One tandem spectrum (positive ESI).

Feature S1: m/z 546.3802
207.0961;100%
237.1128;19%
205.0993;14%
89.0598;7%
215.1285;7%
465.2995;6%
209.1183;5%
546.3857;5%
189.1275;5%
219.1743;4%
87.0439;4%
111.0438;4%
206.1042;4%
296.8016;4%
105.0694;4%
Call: No confident match or formula. It comes off at 4.3 min.

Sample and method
Source: Cucumis melo
Acquired on: Q Exactive
Preparation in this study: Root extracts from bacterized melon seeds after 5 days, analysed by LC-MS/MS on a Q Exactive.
Material: seed root
Time: 5 days
Treatment: uninoculated control
Setting: root position: inicio
Study: Bacterized roots 3
